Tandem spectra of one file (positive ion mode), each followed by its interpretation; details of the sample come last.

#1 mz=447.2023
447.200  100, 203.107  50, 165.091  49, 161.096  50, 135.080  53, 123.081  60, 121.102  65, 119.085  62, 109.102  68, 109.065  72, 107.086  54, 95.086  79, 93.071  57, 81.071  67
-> Composition C24H31O8+; not identified further. tR 9.1 min.
Annotated peaks: m/z 81.071 C6H9+; m/z 93.071 C7H9+; m/z 95.086 C7H11+; m/z 107.086 C8H11+; m/z 109.065 C7H9O+; m/z 109.102 C8H13+; m/z 119.085 C9H11+; m/z 135.080 C9H11O+; m/z 161.096 C11H13O+; m/z 165.091 C10H13O2+; m/z 203.107 C13H15O2+; m/z 447.200 C24H31O8+ precursor

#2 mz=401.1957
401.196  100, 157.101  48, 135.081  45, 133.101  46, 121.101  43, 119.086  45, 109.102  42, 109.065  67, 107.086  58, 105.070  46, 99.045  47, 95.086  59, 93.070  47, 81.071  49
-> Composition C23H29O6+; not identified further. tR 9.2 min.
Annotated peaks: m/z 81.071 C6H9+; m/z 93.070 C7H9+; m/z 95.086 C7H11+; m/z 99.045 C5H7O2+; m/z 105.070 C8H9+; m/z 107.086 C8H11+; m/z 109.065 C7H9O+; m/z 109.102 C8H13+; m/z 119.086 C9H11+; m/z 135.081 C9H11O+; m/z 157.101 C12H13+; m/z 401.196 C23H29O6+ precursor

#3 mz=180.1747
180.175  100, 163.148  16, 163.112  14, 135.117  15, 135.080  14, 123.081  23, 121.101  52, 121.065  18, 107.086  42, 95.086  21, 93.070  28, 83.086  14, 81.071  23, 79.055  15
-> Composition C12H22N+; not identified further. tR 9.3 min.
Annotated peaks: m/z 79.055 C6H7+; m/z 81.071 C6H9+ loss of C6H13N; m/z 83.086 C6H11+ loss of C6H11N; m/z 93.070 C7H9+ loss of C5H13N; m/z 95.086 C7H11+ loss of C5H11N; m/z 107.086 C8H11+ loss of C4H11N; m/z 135.117 C10H15+ loss of C2H7N; m/z 163.148 C12H19+ loss of NH3; m/z 180.175 C12H22N+ precursor

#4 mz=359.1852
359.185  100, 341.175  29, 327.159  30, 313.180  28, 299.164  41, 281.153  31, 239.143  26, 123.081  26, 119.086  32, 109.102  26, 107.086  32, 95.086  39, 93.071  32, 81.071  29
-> Composition C21H27O5+; not identified further. tR 9.4 min.
Annotated peaks: m/z 81.071 C6H9+; m/z 93.071 C7H9+; m/z 95.086 C7H11+; m/z 107.086 C8H11+; m/z 109.102 C8H13+; m/z 119.086 C9H11+; m/z 239.143 C17H19O+; m/z 299.164 C19H23O3+ loss of C2H4O2; m/z 313.180 C20H25O3+ loss of CH2O2; m/z 327.159 C20H23O4+ loss of CH4O; m/z 341.175 C21H25O4+ loss of H2O; m/z 359.185 C21H27O5+ precursor

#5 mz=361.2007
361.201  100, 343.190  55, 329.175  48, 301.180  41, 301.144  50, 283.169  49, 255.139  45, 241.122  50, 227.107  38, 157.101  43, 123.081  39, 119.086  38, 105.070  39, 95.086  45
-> Composition C21H29O5+; not identified further. tR 9.4 min.
Annotated peaks: m/z 95.086 C7H11+; m/z 105.070 C8H9+; m/z 119.086 C9H11+; m/z 157.101 C12H13+; m/z 227.107 C15H15O2+; m/z 255.139 C17H19O2+; m/z 283.169 C19H23O2+ loss of C2H6O3; m/z 301.144 C18H21O4+ loss of C3H8O; m/z 301.180 C19H25O3+ loss of C2H4O2; m/z 329.175 C20H25O4+ loss of CH4O; m/z 343.190 C21H27O4+ loss of H2O; m/z 361.201 C21H29O5+ precursor

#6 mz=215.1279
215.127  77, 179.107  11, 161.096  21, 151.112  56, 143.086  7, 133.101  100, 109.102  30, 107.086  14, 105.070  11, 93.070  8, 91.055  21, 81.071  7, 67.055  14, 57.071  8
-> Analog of Dodecanedioic acid (O=C(O)CCCCCCCCCCC(=O)O); mass difference -16.0313, -CH4. Likely C11H18O4, observed as [M+H]+. The scaffold is a hypothesis. tR 9.5 min.
Annotated peaks: m/z 57.071 C4H9+; m/z 67.055 C5H7+; m/z 81.071 C6H9+; m/z 91.055 C7H7+; m/z 93.070 C7H9+; m/z 105.070 C8H9+; m/z 107.086 C8H11+; m/z 109.102 C8H13+; m/z 143.086 C11H11+ loss of H8O4; m/z 151.112 C10H15O+ loss of CH2O2 + H2O; m/z 161.096 C11H13O+ loss of 3 H2O; m/z 179.107 C11H15O2+ loss of 2 H2O; m/z 215.127 C11H19O4+ precursor

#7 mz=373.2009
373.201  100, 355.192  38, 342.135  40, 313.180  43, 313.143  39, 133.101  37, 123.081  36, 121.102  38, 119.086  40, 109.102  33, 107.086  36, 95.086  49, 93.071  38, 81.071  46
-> Composition C22H29O5+; not identified further. tR 9.5 min.
Annotated peaks: m/z 81.071 C6H9+; m/z 93.071 C7H9+; m/z 95.086 C7H11+; m/z 107.086 C8H11+; m/z 109.102 C8H13+; m/z 119.086 C9H11+; m/z 313.143 C19H21O4+ loss of C3H8O; m/z 313.180 C20H25O3+ loss of C2H4O2; m/z 355.192 C22H27O4+ loss of H2O; m/z 373.201 C22H29O5+ precursor

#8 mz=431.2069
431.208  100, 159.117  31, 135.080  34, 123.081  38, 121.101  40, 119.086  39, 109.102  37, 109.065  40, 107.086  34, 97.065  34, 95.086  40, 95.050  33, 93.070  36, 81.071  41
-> Composition C24H31O7+; not identified further. tR 9.6 min.
Annotated peaks: m/z 81.071 C6H9+; m/z 93.070 C7H9+; m/z 95.050 C6H7O+; m/z 95.086 C7H11+; m/z 97.065 C6H9O+; m/z 107.086 C8H11+; m/z 109.065 C7H9O+; m/z 109.102 C8H13+; m/z 119.086 C9H11+; m/z 135.080 C9H11O+; m/z 159.117 C12H15+; m/z 431.208 C24H31O7+ precursor

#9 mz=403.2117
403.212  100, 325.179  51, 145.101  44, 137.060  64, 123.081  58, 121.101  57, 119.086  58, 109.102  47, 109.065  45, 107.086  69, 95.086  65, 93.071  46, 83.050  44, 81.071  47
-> C23H31O6+; most likely C23H30O6 as [M+H]+. No structure assigned. tR 9.7 min.
Possible structures for C23H30O6 [M+H]+ (probability): Cortisone acetate, CC(=O)OCC(=O)C1(O)CCC2C3CCC4=CC(=O)CCC4(C)C3C(=O)CC21C (0.12); other (0.88)
Annotated peaks: m/z 81.071 C6H9+; m/z 83.050 C5H7O+; m/z 93.071 C7H9+; m/z 95.086 C7H11+; m/z 107.086 C8H11+; m/z 109.065 C7H9O+; m/z 109.102 C8H13+; m/z 119.086 C9H11+; m/z 137.060 C8H9O2+; m/z 145.101 C11H13+; m/z 403.212 C23H31O6+ precursor

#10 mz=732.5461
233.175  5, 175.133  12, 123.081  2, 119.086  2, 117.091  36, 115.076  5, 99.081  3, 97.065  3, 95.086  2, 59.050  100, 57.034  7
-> PPG (12), CC(O)COC(C)COC(C)COC(C)COC(C)COC(C)COC(C)COC(C)COC(C)COC(C)COC(C)COC(C)CO; C36H74O13, [M+NH4]+. No standard was run. tR 9.7 min.
Possible structures for C36H74O13 [M+NH4]+ (probability): PPG (12), CC(O)COC(C)COC(C)COC(C)COC(C)COC(C)COC(C)COC(C)COC(C)COC(C)COC(C)COC(C)CO (0.92); other (0.08)
Annotated peaks: m/z 57.034 C3H5O+; m/z 59.050 C3H7O+; m/z 115.076 C6H11O2+; m/z 117.091 C6H13O2+; m/z 175.133 C9H19O3+; m/z 233.175 C12H25O4+

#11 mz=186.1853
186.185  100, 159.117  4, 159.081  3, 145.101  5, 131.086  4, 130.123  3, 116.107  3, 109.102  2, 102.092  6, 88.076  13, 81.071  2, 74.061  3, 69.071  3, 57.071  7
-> C11H24NO+; most likely C11H23NO as [M+H]+. No structure assigned. tR 9.9 min.
Possible structures for C11H23NO [M+H]+ (probability): undecanamide, CCCCCCCCCCC(N)=O (0.27); other (0.73)
Annotated peaks: m/z 57.071 C4H9+; m/z 69.071 C5H9+; m/z 74.061 C3H8NO+; m/z 81.071 C6H9+; m/z 88.076 C4H10NO+ loss of C7H14; m/z 102.092 C5H12NO+ loss of C6H12; m/z 109.102 C8H13+ loss of C3H11NO; m/z 116.107 C6H14NO+ loss of C5H10; m/z 130.123 C7H16NO+ loss of C4H8; m/z 186.185 C11H24NO+ precursor

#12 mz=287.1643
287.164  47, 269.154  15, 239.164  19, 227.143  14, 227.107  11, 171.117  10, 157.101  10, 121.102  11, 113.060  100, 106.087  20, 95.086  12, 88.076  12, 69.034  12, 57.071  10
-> Composition C18H23O3+; not identified further. tR 10.1 min.
Annotated peaks: m/z 57.071 C4H9+; m/z 69.034 C4H5O+; m/z 95.086 C7H11+; m/z 113.060 C6H9O2+; m/z 157.101 C12H13+; m/z 171.117 C13H15+; m/z 227.107 C15H15O2+ loss of C3H8O; m/z 227.143 C16H19O+ loss of C2H4O2; m/z 269.154 C18H21O2+ loss of H2O; m/z 287.164 C18H23O3+ precursor

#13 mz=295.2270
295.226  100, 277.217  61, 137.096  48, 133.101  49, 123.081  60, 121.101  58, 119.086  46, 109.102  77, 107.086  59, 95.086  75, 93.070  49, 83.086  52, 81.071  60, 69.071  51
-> [M+H]+ of C18H30O3. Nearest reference: FA 18:3;O; the fit is partial. tR 10.1 min.
Annotated peaks: m/z 69.071 C5H9+; m/z 81.071 C6H9+; m/z 83.086 C6H11+; m/z 93.070 C7H9+; m/z 95.086 C7H11+; m/z 107.086 C8H11+; m/z 109.102 C8H13+; m/z 119.086 C9H11+; m/z 137.096 C9H13O+; m/z 277.217 C18H29O2+ loss of H2O; m/z 295.226 C18H31O3+ precursor

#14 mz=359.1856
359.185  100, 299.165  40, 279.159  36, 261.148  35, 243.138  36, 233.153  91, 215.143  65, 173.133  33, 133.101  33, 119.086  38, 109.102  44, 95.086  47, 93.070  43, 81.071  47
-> Composition C21H27O5+; not identified further. tR 10.1 min.
Annotated peaks: m/z 81.071 C6H9+; m/z 93.070 C7H9+; m/z 95.086 C7H11+; m/z 109.102 C8H13+; m/z 119.086 C9H11+; m/z 173.133 C13H17+; m/z 215.143 C15H19O+; m/z 233.153 C15H21O2+; m/z 279.159 C16H23O4+ loss of C5H4O; m/z 299.165 C19H23O3+ loss of C2H4O2; m/z 359.185 C21H27O5+ precursor

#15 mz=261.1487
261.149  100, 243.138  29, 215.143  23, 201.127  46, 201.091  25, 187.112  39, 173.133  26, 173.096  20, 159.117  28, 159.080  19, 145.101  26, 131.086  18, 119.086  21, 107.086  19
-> Composition C16H21O3+; not identified further. Possibly an in-source product of scan 14. tR 10.2 min.
Annotated peaks: m/z 107.086 C8H11+; m/z 119.086 C9H11+; m/z 131.086 C10H11+; m/z 145.101 C11H13+; m/z 159.080 C11H11O+; m/z 159.117 C12H15+; m/z 173.096 C12H13O+ loss of C4H8O2; m/z 173.133 C13H17+ loss of C3H4O3; m/z 187.112 C13H15O+ loss of C3H6O2; m/z 201.091 C13H13O2+ loss of C3H8O; m/z 201.127 C14H17O+ loss of C2H4O2; m/z 215.143 C15H19O+ loss of CH2O2; m/z 243.138 C16H19O2+ loss of H2O; m/z 261.149 C16H21O3+ precursor

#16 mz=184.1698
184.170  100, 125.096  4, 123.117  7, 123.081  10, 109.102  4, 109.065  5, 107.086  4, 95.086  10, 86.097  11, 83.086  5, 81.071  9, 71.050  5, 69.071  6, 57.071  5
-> Composition C11H22NO+; not identified further. tR 10.2 min.
Annotated peaks: m/z 57.071 C4H9+; m/z 69.071 C5H9+; m/z 71.050 C4H7O+; m/z 81.071 C6H9+; m/z 83.086 C6H11+; m/z 86.097 C5H12N+ loss of C6H10O; m/z 95.086 C7H11+ loss of C4H11NO; m/z 107.086 C8H11+ loss of C3H11NO; m/z 109.102 C8H13+ loss of C3H9NO; m/z 123.117 C9H15+ loss of C2H7NO; m/z 125.096 C8H13O+ loss of C3H9N; m/z 184.170 C11H22NO+ precursor

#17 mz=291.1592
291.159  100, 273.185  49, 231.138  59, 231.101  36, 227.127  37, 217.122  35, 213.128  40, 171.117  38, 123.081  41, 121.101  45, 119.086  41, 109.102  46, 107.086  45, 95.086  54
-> Composition C17H23O4+; not identified further. tR 10.2 min.
Annotated peaks: m/z 95.086 C7H11+; m/z 107.086 C8H11+; m/z 109.102 C8H13+; m/z 119.086 C9H11+; m/z 171.117 C13H15+; m/z 213.128 C15H17O+ loss of C2H6O3; m/z 217.122 C14H17O2+ loss of C3H6O2; m/z 231.138 C15H19O2+ loss of C2H4O2; m/z 291.159 C17H23O4+ precursor

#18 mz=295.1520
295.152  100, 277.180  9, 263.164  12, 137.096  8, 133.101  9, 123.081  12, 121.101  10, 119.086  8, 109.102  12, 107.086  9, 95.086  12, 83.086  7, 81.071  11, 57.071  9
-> Composition C14H24NaO5+; not identified further. Another ion of the same compound would help confirm this. tR 10.3 min.
Annotated peaks: m/z 57.071 C4H9+; m/z 81.071 C6H9+; m/z 83.086 C6H11+; m/z 95.086 C7H11+; m/z 107.086 C8H11+; m/z 109.102 C8H13+; m/z 119.086 C9H11+; m/z 137.096 C9H13O+; m/z 295.152 C14H24NaO5+ precursor

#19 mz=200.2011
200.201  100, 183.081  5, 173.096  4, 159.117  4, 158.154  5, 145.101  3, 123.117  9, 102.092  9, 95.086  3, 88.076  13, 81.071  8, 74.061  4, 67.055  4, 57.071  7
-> C12H26NO+; most likely C12H25NO as [M+H]+. No structure assigned. tR 10.3 min.
Annotated peaks: m/z 57.071 C4H9+; m/z 67.055 C5H7+; m/z 74.061 C3H8NO+; m/z 81.071 C6H9+; m/z 88.076 C4H10NO+; m/z 95.086 C7H11+; m/z 102.092 C5H12NO+ loss of C7H14; m/z 123.117 C9H15+ loss of C3H11NO; m/z 158.154 C9H20NO+ loss of C3H6; m/z 200.201 C12H26NO+ precursor

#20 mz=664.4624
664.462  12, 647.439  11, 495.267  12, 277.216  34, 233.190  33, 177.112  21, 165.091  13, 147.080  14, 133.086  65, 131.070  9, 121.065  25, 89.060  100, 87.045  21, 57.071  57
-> C34H66NO11+; most likely C34H62O11 as [M+NH4]+. No structure assigned. tR 10.4 min.
Possible structures for C34H62O11 [M+NH4]+ (probability): Oxtoxynol-10, CC(C)(C)CC(C)(C)c1ccc(OCCOCCOCCOCCOCCOCCOCCOCCOCCOCCO)cc1 (0.48); CCCCCCCCc1ccc(OCCOCCOCCOCCOCCOCCOCCOCCOCCOCCO)cc1 (0.10); other (0.42)
Annotated peaks: m/z 57.071 C4H9+; m/z 87.045 C4H7O2+; m/z 89.060 C4H9O2+; m/z 121.065 C8H9O+; m/z 131.070 C6H11O3+; m/z 147.080 C10H11O+; m/z 165.091 C10H13O2+; m/z 177.112 C8H17O4+; m/z 233.190 C16H25O+; m/z 277.216 C18H29O2+; m/z 647.439 C34H63O11+ loss of NH3; m/z 664.462 C34H66NO11+ precursor

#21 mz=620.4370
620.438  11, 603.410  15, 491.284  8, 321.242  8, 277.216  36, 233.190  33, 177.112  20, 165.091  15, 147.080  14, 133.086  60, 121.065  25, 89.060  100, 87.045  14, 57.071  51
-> C32H62NO10+; most likely C32H58O10 as [M+NH4]+. No structure assigned. tR 10.5 min.
Possible structures for C32H58O10 [M+NH4]+ (probability): Igepal CA, CC(C)(C)CC(C)(C)c1ccc(OCCOCCOCCOCCOCCOCCOCCOCCOCCO)cc1 (0.48); CCCCCCCCc1ccc(OCCOCCOCCOCCOCCOCCOCCOCCOCCO)cc1 (0.10); other (0.42)
Annotated peaks: m/z 57.071 C4H9+; m/z 87.045 C4H7O2+; m/z 89.060 C4H9O2+; m/z 121.065 C8H9O+; m/z 147.080 C10H11O+; m/z 165.091 C10H13O2+; m/z 177.112 C8H17O4+; m/z 233.190 C16H25O+; m/z 277.216 C18H29O2+; m/z 603.410 C32H59O10+ loss of NH3; m/z 620.438 C32H62NO10+ precursor

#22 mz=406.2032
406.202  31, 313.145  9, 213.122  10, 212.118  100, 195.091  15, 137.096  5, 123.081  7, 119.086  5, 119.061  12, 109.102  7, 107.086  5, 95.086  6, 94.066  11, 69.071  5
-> Composition C26H24N5+; not identified further. Likely class: Benzene and substituted derivatives. tR 10.6 min.
Annotated peaks: m/z 69.071 C5H9+; m/z 94.066 C6H8N+; m/z 95.086 C7H11+; m/z 107.086 C8H11+; m/z 109.102 C8H13+; m/z 119.061 C7H7N2+; m/z 119.086 C9H11+; m/z 195.091 C13H11N2+; m/z 212.118 C13H14N3+; m/z 313.145 C20H17N4+ loss of C6H7N; m/z 406.202 C26H24N5+ precursor

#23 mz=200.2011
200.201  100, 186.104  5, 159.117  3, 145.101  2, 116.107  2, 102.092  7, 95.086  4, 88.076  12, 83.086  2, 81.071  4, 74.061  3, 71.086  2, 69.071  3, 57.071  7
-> C12H26NO+; most likely C12H25NO as [M+H]+. No structure assigned. tR 10.7 min.
Possible structures for C12H25NO [M+H]+ (probability): Dodecanamide, CCCCCCCCCCCC(N)=O (0.30); other (0.70)
Annotated peaks: m/z 57.071 C4H9+; m/z 69.071 C5H9+; m/z 71.086 C5H11+; m/z 74.061 C3H8NO+; m/z 81.071 C6H9+; m/z 83.086 C6H11+; m/z 88.076 C4H10NO+; m/z 95.086 C7H11+; m/z 102.092 C5H12NO+ loss of C7H14; m/z 116.107 C6H14NO+ loss of C6H12; m/z 200.201 C12H26NO+ precursor

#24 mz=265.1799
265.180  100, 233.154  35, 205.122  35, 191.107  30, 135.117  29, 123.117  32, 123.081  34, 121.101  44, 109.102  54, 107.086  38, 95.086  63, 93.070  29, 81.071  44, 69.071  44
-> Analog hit: 2-Methyl-6-methylidene-9-propan-2-yl-11-oxatricyclo[6.2.1.01,5]undecan-8-ol | C=C1CC2(O)OC3(CC2C(C)C)C(C)CCC13 | [M+H-H2O]+ | delta +46.0055 | +CH2O2. Ion formula C16H25O3+. The scaffold is a hypothesis. tR 10.7 min.
Annotated peaks: m/z 69.071 C5H9+; m/z 81.071 C6H9+; m/z 93.070 C7H9+; m/z 95.086 C7H11+; m/z 107.086 C8H11+; m/z 109.102 C8H13+; m/z 123.117 C9H15+; m/z 135.117 C10H15+; m/z 191.107 C12H15O2+ loss of C4H10O; m/z 205.122 C13H17O2+ loss of C3H8O; m/z 265.180 C16H25O3+ precursor

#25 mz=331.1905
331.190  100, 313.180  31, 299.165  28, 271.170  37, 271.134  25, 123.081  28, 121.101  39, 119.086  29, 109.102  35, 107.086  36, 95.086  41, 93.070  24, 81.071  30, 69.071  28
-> Composition C20H27O4+; not identified further. tR 10.7 min.
Annotated peaks: m/z 69.071 C5H9+; m/z 81.071 C6H9+; m/z 93.070 C7H9+; m/z 95.086 C7H11+; m/z 107.086 C8H11+; m/z 109.102 C8H13+; m/z 119.086 C9H11+; m/z 271.134 C17H19O3+ loss of C3H8O; m/z 271.170 C18H23O2+ loss of C2H4O2; m/z 299.165 C19H23O3+ loss of CH4O; m/z 313.180 C20H25O3+ loss of H2O; m/z 331.190 C20H27O4+ precursor

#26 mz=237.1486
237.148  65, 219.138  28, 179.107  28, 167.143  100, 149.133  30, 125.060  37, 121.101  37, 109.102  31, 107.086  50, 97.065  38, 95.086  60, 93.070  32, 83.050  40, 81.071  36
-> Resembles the [M+H-2H2O]+ spectrum of Dihydroartemisinin (CC1CCC2C(C)C(O)OC3OC4(C)CCC1C32OO4, m/z 249.1485); the precursor differs by -C. Ion formula C14H21O3+. The scaffold is a hypothesis. tR 11.0 min.
Annotated peaks: m/z 81.071 C6H9+; m/z 83.050 C5H7O+; m/z 93.070 C7H9+; m/z 95.086 C7H11+; m/z 97.065 C6H9O+; m/z 107.086 C8H11+; m/z 109.102 C8H13+; m/z 125.060 C7H9O2+; m/z 149.133 C11H17+ loss of C3H4O3; m/z 179.107 C11H15O2+ loss of C3H6O; m/z 219.138 C14H19O2+ loss of H2O; m/z 237.148 C14H21O3+ precursor

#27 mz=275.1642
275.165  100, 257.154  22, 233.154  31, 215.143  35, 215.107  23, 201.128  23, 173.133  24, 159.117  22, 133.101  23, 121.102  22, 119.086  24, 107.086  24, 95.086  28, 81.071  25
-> Composition C17H23O3+; not identified further. tR 11.0 min.
Annotated peaks: m/z 81.071 C6H9+; m/z 95.086 C7H11+; m/z 107.086 C8H11+; m/z 119.086 C9H11+; m/z 159.117 C12H15+; m/z 173.133 C13H17+; m/z 201.128 C14H17O+ loss of C3H6O2; m/z 215.107 C14H15O2+ loss of C3H8O; m/z 215.143 C15H19O+ loss of C2H4O2; m/z 233.154 C15H21O2+ loss of C2H2O; m/z 257.154 C17H21O2+ loss of H2O; m/z 275.165 C17H23O3+ precursor

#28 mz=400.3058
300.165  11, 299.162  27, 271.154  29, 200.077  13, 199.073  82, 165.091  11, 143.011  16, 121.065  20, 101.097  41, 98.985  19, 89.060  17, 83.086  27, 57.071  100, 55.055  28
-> C22H42NO5+; most likely C22H38O5 as [M+NH4]+. No structure assigned. tR 11.0 min.
Possible structures for C22H38O5 [M+NH4]+ (probability): Triton X-45(n=4), CC(C)(C)CC(C)(C)c1ccc(OCCOCCOCCOCCO)cc1 (0.27); other (0.73)
Annotated peaks: m/z 55.055 C4H7+; m/z 57.071 C4H9+; m/z 83.086 C6H11+; m/z 101.097 C6H13O+; m/z 121.065 C8H9O+; m/z 165.091 C10H13O2+

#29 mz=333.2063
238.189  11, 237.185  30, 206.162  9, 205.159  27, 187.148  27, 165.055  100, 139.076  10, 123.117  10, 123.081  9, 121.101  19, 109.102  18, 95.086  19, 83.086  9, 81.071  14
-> Composition C20H29O4+; not identified further. tR 11.1 min.
Annotated peaks: m/z 81.071 C6H9+; m/z 83.086 C6H11+; m/z 95.086 C7H11+; m/z 109.102 C8H13+; m/z 123.117 C9H15+; m/z 139.076 C8H11O2+; m/z 165.055 C9H9O3+; m/z 187.148 C14H19+; m/z 205.159 C14H21O+; m/z 237.185 C15H25O2+ loss of C5H4O2

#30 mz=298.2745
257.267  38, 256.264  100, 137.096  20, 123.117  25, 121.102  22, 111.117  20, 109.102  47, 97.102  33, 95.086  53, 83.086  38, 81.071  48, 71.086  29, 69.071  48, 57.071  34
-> Composition C18H36NO2+; not identified further. tR 11.1 min.
Annotated peaks: m/z 57.071 C4H9+; m/z 69.071 C5H9+; m/z 71.086 C5H11+; m/z 81.071 C6H9+; m/z 83.086 C6H11+; m/z 95.086 C7H11+; m/z 97.102 C7H13+; m/z 109.102 C8H13+; m/z 111.117 C8H15+; m/z 123.117 C9H15+; m/z 137.096 C9H13O+; m/z 256.264 C16H34NO+ loss of C2H2O

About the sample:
Source given for the study: environmental samples
Run details: material: marine dissolved organic matter, PPL extract; extract: PPL solid-phase extraction; method: laboratory 12
Data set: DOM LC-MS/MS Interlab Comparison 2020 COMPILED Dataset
